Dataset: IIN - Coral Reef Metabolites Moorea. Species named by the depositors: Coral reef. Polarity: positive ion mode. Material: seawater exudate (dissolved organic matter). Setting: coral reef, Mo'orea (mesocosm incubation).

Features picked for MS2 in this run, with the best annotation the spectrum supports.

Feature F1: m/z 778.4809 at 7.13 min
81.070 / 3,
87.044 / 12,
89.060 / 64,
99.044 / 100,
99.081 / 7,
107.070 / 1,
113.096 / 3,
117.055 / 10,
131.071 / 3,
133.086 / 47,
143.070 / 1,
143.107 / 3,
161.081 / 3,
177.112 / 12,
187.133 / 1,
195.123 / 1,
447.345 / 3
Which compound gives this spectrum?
Likely formula C35H68O17 ([M+NH4]+, ion C35H72NO17+).
Possible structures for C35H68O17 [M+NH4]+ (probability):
- C#CCOCCOCCOCCOCCOCCOCCOCCOCCOCCOCCOCCOCCOCCOCCOCCOCCO 0.16
- not listed 0.84

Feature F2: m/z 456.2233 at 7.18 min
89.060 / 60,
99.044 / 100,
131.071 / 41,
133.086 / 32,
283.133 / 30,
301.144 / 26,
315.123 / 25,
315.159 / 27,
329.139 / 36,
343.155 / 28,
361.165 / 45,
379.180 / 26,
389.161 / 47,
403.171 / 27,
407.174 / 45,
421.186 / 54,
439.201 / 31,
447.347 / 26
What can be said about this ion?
Fragments: 99.044 C5H7O2+, 89.060 C4H9O2+. Likely formula C22H30O9 ([M+NH4]+, ion C22H34NO9+).
Possible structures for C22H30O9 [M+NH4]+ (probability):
- COC1C(=O)OC2OC34C(=O)OC5CC(C(C)(C)C)C21C53CC1OC(O)C(C)C14OC 0.12
- not listed 0.88

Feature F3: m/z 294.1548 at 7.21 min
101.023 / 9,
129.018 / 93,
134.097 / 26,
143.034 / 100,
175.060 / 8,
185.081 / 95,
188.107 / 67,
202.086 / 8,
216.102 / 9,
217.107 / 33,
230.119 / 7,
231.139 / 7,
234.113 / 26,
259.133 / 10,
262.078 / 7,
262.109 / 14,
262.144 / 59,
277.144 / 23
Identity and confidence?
Assigned ions: 185.081 C9H13O4+, 143.034 C6H7O4+, 129.018 C5H5O4+. Composition C12H24NO7+; not identified further.

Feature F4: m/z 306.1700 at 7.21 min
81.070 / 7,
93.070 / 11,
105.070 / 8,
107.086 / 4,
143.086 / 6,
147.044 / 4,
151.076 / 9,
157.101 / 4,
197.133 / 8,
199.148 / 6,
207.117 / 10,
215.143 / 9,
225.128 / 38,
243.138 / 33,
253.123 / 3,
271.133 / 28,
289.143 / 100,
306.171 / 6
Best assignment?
Peaks explained: 289.143 C17H21O4+, 243.138 C16H19O2+, 225.128 C16H17O+. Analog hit: 11a-Hydroxy-4,4,9-trimethyl-9-vinyl-1,2,3,4,9,10,11,11a-octahydrodibenzo[c,e]oxepine-5,7-dione | C=CC1(C)C=C2C(=O)OC(=O)C3=C(CCCC3(C)C)C2(O)CC1 | [M+NH4]+ | delta -28.0313 | -C2H4. 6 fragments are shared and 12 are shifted. Ion C17H24NO4+, neutral C17H20O4. The formula is firmer than the structure.

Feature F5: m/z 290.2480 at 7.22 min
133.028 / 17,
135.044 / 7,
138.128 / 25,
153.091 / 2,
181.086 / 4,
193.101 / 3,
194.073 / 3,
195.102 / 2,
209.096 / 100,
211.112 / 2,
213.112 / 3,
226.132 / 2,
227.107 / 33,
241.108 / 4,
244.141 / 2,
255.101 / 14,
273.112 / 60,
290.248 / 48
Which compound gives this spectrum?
No annotation.
